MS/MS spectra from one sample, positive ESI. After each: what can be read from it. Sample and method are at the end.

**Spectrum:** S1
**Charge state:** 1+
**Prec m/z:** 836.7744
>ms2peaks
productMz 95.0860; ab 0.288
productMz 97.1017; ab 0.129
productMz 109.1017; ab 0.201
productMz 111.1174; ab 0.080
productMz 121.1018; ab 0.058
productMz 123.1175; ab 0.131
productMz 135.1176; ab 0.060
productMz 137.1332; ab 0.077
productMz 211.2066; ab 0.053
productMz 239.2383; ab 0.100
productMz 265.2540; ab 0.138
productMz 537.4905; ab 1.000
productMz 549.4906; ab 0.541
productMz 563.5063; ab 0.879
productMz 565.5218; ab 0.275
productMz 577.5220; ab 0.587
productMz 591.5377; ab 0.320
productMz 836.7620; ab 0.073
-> [M+NH4]+ of TG 49:1, C52H98O6 (rule-based lipid annotation). Only the total of carbons and double bonds is known. RT 27.9 min.
Fragment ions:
591.5377 C38H71O4+
577.5220 C37H69O4+
565.5218 C36H69O4+
563.5063 C36H67O4+
549.4906 C35H65O4+
537.4905 C34H65O4+
265.2540 C18H33O+
239.2383 C16H31O+
211.2066 C14H27O+
137.1332 C10H17+
135.1176 C10H15+
123.1175 C9H15+
121.1018 C9H13+
111.1174 C8H15+
109.1017 C8H13+
97.1017 C7H13+
95.0860 C7H11+

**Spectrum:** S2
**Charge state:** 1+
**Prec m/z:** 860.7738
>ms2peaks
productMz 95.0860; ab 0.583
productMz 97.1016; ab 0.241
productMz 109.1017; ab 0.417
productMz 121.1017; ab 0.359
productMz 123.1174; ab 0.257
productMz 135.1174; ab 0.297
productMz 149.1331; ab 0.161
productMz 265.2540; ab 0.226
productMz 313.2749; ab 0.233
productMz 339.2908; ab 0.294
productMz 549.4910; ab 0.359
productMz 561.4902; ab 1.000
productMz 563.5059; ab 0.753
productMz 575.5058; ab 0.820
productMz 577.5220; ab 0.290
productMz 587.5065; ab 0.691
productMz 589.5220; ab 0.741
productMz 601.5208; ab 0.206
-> [M+NH4]+ of TG 51:3, C54H98O6 (rule-based lipid annotation). Sum composition; the individual chains are not resolved. RT 27.7 min.
Fragment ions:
601.5208 C39H69O4+
589.5220 C38H69O4+
587.5065 C38H67O4+
577.5220 C37H69O4+
575.5058 C37H67O4+
563.5059 C36H67O4+
561.4902 C36H65O4+
549.4910 C35H65O4+
339.2908 C21H39O3+
313.2749 C19H37O3+
265.2540 C18H33O+
149.1331 C11H17+
135.1174 C10H15+
123.1174 C9H15+
121.1017 C9H13+
109.1017 C8H13+
97.1016 C7H13+
95.0860 C7H11+

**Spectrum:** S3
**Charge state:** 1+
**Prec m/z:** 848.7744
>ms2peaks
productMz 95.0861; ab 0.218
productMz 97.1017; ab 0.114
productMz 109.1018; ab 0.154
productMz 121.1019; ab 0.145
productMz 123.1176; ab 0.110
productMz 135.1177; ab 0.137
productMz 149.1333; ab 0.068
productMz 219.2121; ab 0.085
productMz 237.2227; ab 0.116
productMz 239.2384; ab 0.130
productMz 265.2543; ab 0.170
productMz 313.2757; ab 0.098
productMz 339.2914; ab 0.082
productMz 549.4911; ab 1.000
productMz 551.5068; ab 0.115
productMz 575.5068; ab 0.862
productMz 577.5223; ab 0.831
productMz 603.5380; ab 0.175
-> Lipid: TG 50:2 (C53H98O6, [M+NH4]+). Only the total of carbons and double bonds is known. RT 27.9 min.
Fragment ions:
603.5380 C39H71O4+
577.5223 C37H69O4+
575.5068 C37H67O4+
551.5068 C35H67O4+
549.4911 C35H65O4+
339.2914 C21H39O3+
313.2757 C19H37O3+
265.2543 C18H33O+
239.2384 C16H31O+
237.2227 C16H29O+
219.2121 C16H27+
149.1333 C11H17+
135.1177 C10H15+
123.1176 C9H15+
121.1019 C9H13+
109.1018 C8H13+
97.1017 C7H13+
95.0861 C7H11+

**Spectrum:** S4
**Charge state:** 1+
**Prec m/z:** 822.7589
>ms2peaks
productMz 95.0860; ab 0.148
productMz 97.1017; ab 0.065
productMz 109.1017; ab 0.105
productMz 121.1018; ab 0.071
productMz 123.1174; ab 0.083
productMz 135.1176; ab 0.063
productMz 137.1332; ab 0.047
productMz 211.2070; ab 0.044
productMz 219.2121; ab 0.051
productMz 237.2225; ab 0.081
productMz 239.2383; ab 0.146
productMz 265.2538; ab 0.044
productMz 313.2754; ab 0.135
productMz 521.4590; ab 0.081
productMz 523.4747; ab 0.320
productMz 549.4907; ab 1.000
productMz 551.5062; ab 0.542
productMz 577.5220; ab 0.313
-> triacylglycerol; TG 48:1; C51H96O6; [M+NH4]+. RT 27.9 min.
Fragment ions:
577.5220 C37H69O4+
551.5062 C35H67O4+
549.4907 C35H65O4+
523.4747 C33H63O4+
521.4590 C33H61O4+
313.2754 C19H37O3+
265.2538 C18H33O+
239.2383 C16H31O+
237.2225 C16H29O+
219.2121 C16H27+
211.2070 C14H27O+
137.1332 C10H17+
135.1176 C10H15+
123.1174 C9H15+
121.1018 C9H13+
109.1017 C8H13+
97.1017 C7H13+
95.0860 C7H11+

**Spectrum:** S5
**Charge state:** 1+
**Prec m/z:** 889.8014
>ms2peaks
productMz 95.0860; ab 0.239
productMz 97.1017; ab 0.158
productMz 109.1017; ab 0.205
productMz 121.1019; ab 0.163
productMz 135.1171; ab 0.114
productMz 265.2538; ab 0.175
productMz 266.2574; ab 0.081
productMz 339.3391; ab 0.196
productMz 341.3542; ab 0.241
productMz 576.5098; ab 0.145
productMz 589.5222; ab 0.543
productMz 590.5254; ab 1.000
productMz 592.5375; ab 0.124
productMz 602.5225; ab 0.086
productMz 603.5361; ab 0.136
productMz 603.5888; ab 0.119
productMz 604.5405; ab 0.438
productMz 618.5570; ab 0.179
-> Best ion formula, uncertain: C55H105N2O6+. This ion alone may not settle the call. RT 27.9 min.
Fragment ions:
589.5222 C38H69O4+
341.3542 C21H45N2O+
339.3391 C21H43N2O+
265.2538 C18H33O+
135.1171 C10H15+
121.1019 C9H13+
109.1017 C8H13+
97.1017 C7H13+
95.0860 C7H11+

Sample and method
Species: Homo sapiens
MS platform: LTQ Orbitrap Velos
Preparation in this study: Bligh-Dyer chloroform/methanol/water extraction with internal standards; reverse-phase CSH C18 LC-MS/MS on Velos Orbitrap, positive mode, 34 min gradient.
Treatment: viral protein NSP6 plasmid
Strain: HEK293T
Material: cells
Time: 48 h
Study: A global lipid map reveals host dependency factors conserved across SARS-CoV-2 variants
